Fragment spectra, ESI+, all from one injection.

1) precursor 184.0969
124.0757 ... 100 [C7H10NO+ (loss of C2H4O2)] | 184.0969 ... 65 [C9H14NO3+ (precursor)] | 166.0863 ... 27 [C9H12NO2+ (loss of H2O)]
138.0914 ... 24 [C8H12NO+ (loss of CH2O2)] | 84.9598 ... 18 | 110.0601 ... 14 [C6H8NO+ (loss of C3H6O2)]
122.0964 ... 6 [C8H12N+ (loss of CH2O3)] | 114.1278 ... 5 | 125.0789 ... 5
121.0228 ... 4 | 96.0807 ... 4 [C6H10N+ (loss of C3H4O3)] | 102.9703 ... 4
143.9971 ... 4 | 113.9638 ... 3
-> Ion C9H14NO3+, likely [M+H]+ of C9H13NO3; structure open. Observed at 139 s.
Candidates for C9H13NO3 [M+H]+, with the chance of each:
- CC1(C)OC(=O)C2C(=O)NCCC21 0.07
- O=C(O)CC12CCCN1C(=O)CC2 (in silico) 0.04
- other 0.89

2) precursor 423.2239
120.0808 ... 100 [C8H10N+] | 86.0965 ... 71 [C5H12N+] | 136.0757 ... 48 [C8H10NO+]
132.1019 ... 47 [C6H14NO2+] | 247.1072 ... 42 [C13H15N2O3+ (loss of C7H16N2O3)] | 246.1235 ... 40 [C13H16N3O2+ (loss of C7H15NO4)]
129.1022 ... 35 [C6H13N2O+] | 70.0654 ... 34 [C4H8N+] | 72.0810 ... 21 [C4H10N+]
405.2136 ... 19 [C20H29N4O5+ (loss of H2O)] | 267.1331 ... 17 [C13H19N2O4+ (loss of C7H12N2O2)] | 84.0445 ... 16 [C4H6NO+]
83.0604 ... 14 [C4H7N2+] | 84.0808 ... 13 [C5H10N+]
-> Ion C20H31N4O6+, likely [M+H]+ of C20H30N4O6; structure open. Observed at 140 s.

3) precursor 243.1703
130.0863 ... 100 [C6H12NO2+ (loss of C6H11NO)] | 86.0965 ... 33 [C5H12N+ (loss of C7H11NO3)] | 70.0654 ... 15 [C4H8N+ (loss of C8H15NO3)]
243.1702 ... 8 [C12H23N2O3+ (precursor)] | 129.1022 ... 5 [C6H13N2O+ (loss of C6H10O2)] | 131.0898 ... 4
84.0808 ... 4
-> Ion C12H23N2O3+, likely [M+H]+ of C12H22N2O3; structure open. Observed at 142 s.

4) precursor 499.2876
230.1136 ... 100 [C9H16N3O4+] | 70.0654 ... 69 [C4H8N+] | 86.0965 ... 41 [C5H12N+]
129.1022 ... 14 [C6H13N2O+] | 213.0871 ... 11 [C9H13N2O4+] | 133.0608 ... 9 [C4H9N2O3+]
72.0810 ... 9 [C4H10N+] | 157.0973 ... 7 [C7H13N2O2+] | 110.0713 ... 5 [C5H8N3+]
343.1973 ... 5 [C15H27N4O5+ (loss of C7H12N2O2)] | 231.1171 ... 5 | 84.0809 ... 5 [C5H10N+]
116.0705 ... 3
-> Ion C22H39N6O7+, likely [M+H]+ of C22H38N6O7; structure open. Observed at 142 s.

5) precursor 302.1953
302.1956 ... 100 [C15H28NO5+ (precursor)] | 99.0805 ... 79 [C6H11O+] | 86.0965 ... 65 [C5H12N+]
84.0809 ... 47 [C5H10N+] | 70.0654 ... 46 [C4H8N+] | 85.0285 ... 44 [C4H5O2+]
81.0701 ... 43 [C6H9+] | 72.0810 ... 34 [C4H10N+] | 129.1022 ... 31
120.0808 ... 15 [C8H10N+ (loss of C7H18O5)] | 60.0813 ... 15 [C3H10N+] | 110.0713 ... 14
159.0909 ... 14 | 84.0445 ... 12 [C4H6NO+]
-> Fragments are those of a acylcarnitine. Mass fits CAR 8:1;O, C15H27NO5, as [M+H]+. Observed at 145 s.

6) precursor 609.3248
129.1022 ... 100 [C6H13N2O+] | 173.1285 ... 45 [C8H17N2O2+] | 84.0809 ... 38 [C5H10N+]
226.1187 ... 36 [C10H16N3O3+] | 244.1290 ... 25 [C10H18N3O4+] | 86.0965 ... 21 [C5H12N+]
209.0921 ... 12 [C10H13N2O3+] | 294.1806 ... 11 [C15H24N3O3+] | 201.1234 ... 10 [C9H17N2O3+]
70.0654 ... 10 [C4H8N+] | 609.3259 ... 10 [C28H45N6O9+ (precursor)] | 87.0554 ... 6 [C3H7N2O+]
184.1078 ... 5 [C8H14N3O2+] | 72.0811 ... 4 [C4H10N+]
-> Ion C28H45N6O9+, likely [M+H]+ of C28H44N6O9; structure open. Observed at 148 s.

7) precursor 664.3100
156.0768 ... 100 [C6H10N3O2+] | 235.1194 ... 77 [C11H15N4O2+] | 253.1295 ... 68 [C11H17N4O3+]
70.0654 ... 65 [C4H8N+] | 237.1231 ... 51 [C12H17N2O3+] | 110.0715 ... 43 [C5H8N3+]
120.0810 ... 32 [C8H10N+] | 86.0965 ... 31 [C5H12N+] | 136.0754 ... 17 [C8H10NO+]
129.1022 ... 16 [C6H13N2O+] | 265.1178 ... 16 [C13H17N2O4+] | 72.0810 ... 16 [C4H10N+]
84.0807 ... 12 [C5H10N+] | 116.0703 ... 7 [C5H10NO2+]
-> Ion C33H42N7O8+, likely [M+H]+ of C33H41N7O8; structure open. Observed at 149 s.
Candidates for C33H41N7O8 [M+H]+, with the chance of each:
- CC(O)C(N)C(=O)NC(Cc1ccc(O)cc1)C(=O)NC(Cc1ccccc1)C(=O)N1CCCC1C(=O)NC(Cc1cnc[nH]1)C(=O)O (in silico) 0.21
- other 0.79

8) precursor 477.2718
136.0757 ... 100 [C8H10NO+] | 116.0706 ... 62 [C5H10NO2+] | 279.1335 ... 55 [C14H19N2O4+ (loss of C10H18N2O2)]
86.0965 ... 50 [C5H12N+] | 171.1491 ... 46 [C9H19N2O+] | 199.1440 ... 43 [C10H19N2O2+]
72.0810 ... 39 [C4H10N+] | 110.0712 ... 24 [C5H8N3+] | 70.0654 ... 20 [C4H8N+]
131.0814 ... 18 [C5H11N2O2+] | 201.1232 ... 17 [C9H17N2O3+] | 129.1022 ... 10 [C6H13N2O+]
84.0808 ... 9 [C5H10N+] | 159.0764 ... 9 [C6H11N2O3+]
-> Ion C24H37N4O6+, likely [M+H]+ of C24H36N4O6; structure open. Observed at 149 s.
Candidates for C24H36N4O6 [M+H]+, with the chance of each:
- CC(C)C(N)C(=O)NC(C(=O)NC(Cc1ccc(O)cc1)C(=O)N1CCCC1C(=O)O)C(C)C (in silico) 0.19
- other 0.81

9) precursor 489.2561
86.0965 ... 100 [C5H12N+] | 70.0654 ... 51 [C4H8N+] | 243.1336 ... 41 [C11H19N2O4+]
72.0810 ... 37 [C4H10N+] | 229.1185 ... 31 [C10H17N2O4+] | 102.0550 ... 28 [C4H8NO2+]
197.1283 ... 27 [C10H17N2O2+] | 129.1023 ... 22 [C6H13N2O+] | 201.1232 ... 21 [C9H17N2O3+]
183.1129 ... 20 [C9H15N2O2+] | 84.0445 ... 17 [C4H6NO+] | 84.0808 ... 16 [C5H10N+]
215.1389 ... 14 [C10H19N2O3+] | 132.1021 ... 13 [C6H14NO2+]
-> Ion C21H37N4O9+, likely [M+H]+ of C21H36N4O9; structure open. Likely class: Polypeptides. Observed at 152 s.

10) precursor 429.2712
229.1547 ... 100 [C11H21N2O3+] | 70.0654 ... 82 [C4H8N+] | 86.0965 ... 28 [C5H12N+]
173.1285 ... 19 [C8H17N2O2+] | 129.1022 ... 15 [C6H13N2O+] | 84.0809 ... 14 [C5H10N+]
72.0810 ... 10 [C4H10N+] | 345.1447 ... 9 | 120.0807 ... 8 [C8H10N+]
230.1580 ... 7 | 110.0712 ... 6 [C5H8N3+] | 84.0445 ... 6 [C4H6NO+]
201.1230 ... 5 [C9H17N2O3+] | 393.1659 ... 5
-> Ion C20H37N4O6+, likely [M+H]+ of C20H36N4O6; structure open. Observed at 152 s.
Candidates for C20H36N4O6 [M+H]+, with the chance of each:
- CCC(C)C(NC(=O)C1CCCN1C(=O)C(NC(=O)C(N)C(C)O)C(C)C)C(=O)O (in silico) 0.09
- CC(C)CC(NC(=O)C1CCCN1C(=O)C(NC(=O)C(N)C(C)O)C(C)C)C(=O)O (in silico) 0.03
- other 0.88

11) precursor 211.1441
211.1442 ... 100 [C11H19N2O2+ (precursor)] | 86.0965 ... 56 [C5H12N+ (loss of C6H7NO2)] | 124.0758 ... 53 [C7H10NO+ (loss of C4H9NO)]
70.0654 ... 34 [C4H8N+ (loss of C7H11NO2)] | 98.0599 ... 19 [C5H8NO+ (loss of C6H11NO)] | 138.0912 ... 17 [C8H12NO+ (loss of C3H7NO)]
84.0808 ... 13 [C5H10N+ (loss of C6H9NO2)] | 194.1174 ... 12 [C11H16NO2+ (loss of NH3)] | 164.1073 ... 10 [C10H14NO+ (loss of CH5NO)]
183.1492 ... 8 [C10H19N2O+ (loss of CO)] | 110.0715 ... 8 | 166.1223 ... 7 [C10H16NO+ (loss of CH3NO)]
129.1022 ... 5 [C6H13N2O+ (loss of C5H6O)] | 192.1028 ... 5
-> Ion formula C11H19N2O2+; adduct and structure open. Observed at 154 s.

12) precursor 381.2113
381.2113 ... 100 [C16H30N4NaO5+ (precursor)] | 268.1265 ... 85 [C10H19N3NaO4+ (loss of C6H11NO)] | 155.0427 ... 48 [C4H8N2NaO3+]
86.0965 ... 45 [C5H12N+] | 70.0654 ... 42 [C4H8N+] | 120.0808 ... 27 [C8H10N+]
72.0810 ... 24 [C4H10N+] | 129.1023 ... 24 [C6H13N2O+] | 84.0809 ... 21 [C5H10N+]
110.0712 ... 15 [C5H8N3+] | 222.1215 ... 10 [C9H17N3NaO2+ (loss of C7H13NO3)] | 136.0757 ... 9 [C8H10NO+]
121.0842 ... 9 | 84.0445 ... 8 [C4H6NO+]
-> Ion C16H30N4NaO5+, likely [M+Na]+ of C16H30N4O5; structure open. Observed at 154 s.

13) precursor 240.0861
180.0655 ... 100 [C9H10NO3+ (loss of C2H4O2)] | 153.0421 ... 48 [C7H7NO3+•] | 162.0549 ... 21 [C9H8NO2+ (loss of C2H6O3)]
240.0866 ... 14 [C11H14NO5+ (precursor)] | 181.0690 ... 5 | 222.0763 ... 4 [C11H12NO4+ (loss of H2O)]
135.0314 ... 4
-> Ion C11H14NO5+, likely [M+H]+ of C11H13NO5; structure open. Observed at 155 s.
Candidates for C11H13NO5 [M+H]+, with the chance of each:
- COC(=O)C(C)Nc1cc(C(=O)O)ccc1O (in silico) 0.20
- other 0.80

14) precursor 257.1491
130.0498 ... 100 [C5H8NO3+ (loss of C7H13NO)] | 147.0764 ... 35 [C5H11N2O3+ (loss of C7H10O)] | 129.0658 ... 25 [C5H9N2O2+ (loss of C7H12O2)]
84.0444 ... 22 [C4H6NO+ (loss of C8H15NO3)] | 257.1494 ... 19 [C12H21N2O4+ (precursor)] | 111.0804 ... 19 [C7H11O+ (loss of C5H10N2O3)]
83.0856 ... 16 [C6H11+ (loss of C6H10N2O4)] | 128.1069 ... 13 [C7H14NO+ (loss of C5H7NO3)] | 240.1229 ... 12 [C12H18NO4+ (loss of NH3)]
101.0709 ... 10 [C4H9N2O+ (loss of C8H12O3)] | 83.0605 ... 8 [C4H7N2+ (loss of C8H14O4)] | 55.0547 ... 7 [C4H7+]
131.0533 ... 3
-> Ion C12H21N2O4+, likely [M+H]+ of C12H20N2O4; structure open. Observed at 156 s.
Candidates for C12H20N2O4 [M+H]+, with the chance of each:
- N(2)-[(2E)-3-methylhex-2-enoyl]-glutamine, CCCC(C)=CC(=O)NC(CCC(N)=O)C(=O)O 0.17
- 5-amino-2-(hept-2-enoylamino)-5-oxopentanoic acid, CCCCC=CC(=O)NC(CCC(N)=O)C(=O)O (in silico) 0.06
- other 0.77

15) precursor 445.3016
86.0965 ... 100 [C5H12N+] | 72.0810 ... 49 [C4H10N+] | 227.1755 ... 37 [C12H23N2O2+]
199.1805 ... 35 [C11H23N2O+] | 89.0597 ... 21 | 219.1341 ... 20 [C9H19N2O4+]
103.0389 ... 16 [C4H7O3+] | 133.0859 ... 15 | 243.1338 ... 14 [C11H19N2O4+]
215.1392 ... 14 [C10H19N2O3+] | 203.1391 ... 12 [C9H19N2O3+] | 186.1238 ... 7 [C8H16N3O2+]
201.1232 ... 6 [C9H17N2O3+] | 87.0441 ... 5 [C4H7O2+]
-> Ion C21H41N4O6+, likely [M+H]+ of C21H40N4O6; structure open. Observed at 156 s.

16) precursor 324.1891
324.1892 ... 100 [C14H27N3NaO4+ (precursor)] | 211.1053 ... 71 [C8H16N2NaO3+ (loss of C6H11NO)] | 86.0965 ... 32 [C5H12N+]
70.0654 ... 30 [C4H8N+] | 84.0809 ... 25 [C5H10N+] | 120.0807 ... 21 [C8H10N+]
72.0811 ... 19 [C4H10N+] | 87.0441 ... 19 [C4H7O2+] | 129.1022 ... 17 [C6H13N2O+ (loss of C8H14NNaO3)]
110.0713 ... 14 [C5H8N3+] | 154.0840 ... 9 [C6H13NNaO2+ (loss of C8H14N2O2)] | 181.0972 ... 8 [C9H13N2O2+ (loss of C5H14NNaO2)]
159.0914 ... 6 [C10H11N2+ (loss of C4H16NNaO4)] | 84.0446 ... 6 [C4H6NO+]
-> Ion C14H27N3NaO4+, likely [M+Na]+ of C14H27N3O4; structure open. Observed at 158 s.

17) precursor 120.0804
120.0808 ... 100 [C8H10N+ (precursor)] | 103.0542 ... 25 [C8H7+ (loss of NH3)] | 93.0699 ... 10 [C7H9+ (loss of HCN)]
91.0542 ... 4 [C7H7+ (loss of CH3N)] | 95.0491 ... 2 | 74.0602 ... 1
73.0844 ... 1 | 104.0575 ... 1 | 97.0077 ... 1
72.0810 ... 1 | 84.9599 ... 1
-> Ion formula C8H10N+; adduct and structure open. May be an in-source fragment. Observed at 159 s.

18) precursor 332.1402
332.1403 ... 100 [C17H19FN3O3+ (precursor)] | 288.1501 ... 25 [C16H19FN3O+ (loss of CO2)] | 245.1083 ... 15
173.1285 ... 10 | 86.0965 ... 6 [C5H12N+] | 189.1121 ... 6
85.0285 ... 5 [C4H5O2+] | 268.1441 ... 4 [C16H18N3O+ (loss of CHFO2)] | 125.0961 ... 4 [C8H13O+]
129.1022 ... 3 [C6H13N2O+] | 231.0565 ... 3 [C12H8FN2O2+ (loss of C5H11NO)] | 289.1532 ... 3
171.1015 ... 3 [C9H15O3+ (loss of C8H4FN3)] | 231.0927 ... 2
-> Ion C17H19FN3O3+, likely [M+H]+ of C17H18FN3O3; structure open. Likely class: Quinolines and derivatives. Observed at 160 s.

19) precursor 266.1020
120.0808 ... 100 [C8H10N+ (loss of C5H6O5)] | 202.0862 ... 30 [C12H12NO2+ (loss of CH2O2 + H2O)] | 166.0863 ... 19 [C9H12NO2+ (loss of C4H4O3)]
101.0233 ... 16 [C4H5O3+ (loss of C9H11NO2)] | 86.0965 ... 10 [C5H12N+ (loss of C8H4O5)] | 220.0968 ... 9 [C12H14NO3+ (loss of CH2O2)]
248.0913 ... 7 [C13H14NO4+ (loss of H2O)] | 84.0809 ... 5 [C5H10N+ (loss of C8H6O5)] | 121.0841 ... 5
131.0490 ... 4 [C9H7O+ (loss of C4H9NO4)] | 230.0808 ... 3 | 70.0654 ... 3
72.0810 ... 3
-> Ion formula C13H16NO5+; adduct and structure open. Observed at 160 s.

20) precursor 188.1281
86.0965 ... 100 [C5H12N+ (loss of C4H6O3)] | 132.1019 ... 23 [C6H14NO2+ (loss of C3H4O)] | 142.1227 ... 23 [C8H16NO+ (loss of CH2O2)]
72.0810 ... 22 [C4H10N+ (loss of C5H8O3)] | 118.0863 ... 11 [C5H12NO2+ (loss of C4H6O)] | 57.0340 ... 6 [C3H5O+ (loss of C6H13NO2)]
71.0495 ... 4 [C4H7O+ (loss of C5H11NO2)]
-> Ion C9H18NO3+, likely [M+H]+ of C9H17NO3; structure open. Observed at 162 s.

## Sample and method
Mass spectrometer: Q Exactive
Preparation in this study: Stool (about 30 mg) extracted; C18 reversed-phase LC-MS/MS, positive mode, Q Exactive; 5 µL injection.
Run type: pooled QC
Method: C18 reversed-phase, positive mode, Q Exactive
Dataset: SEED - Hyperbaric
Accession: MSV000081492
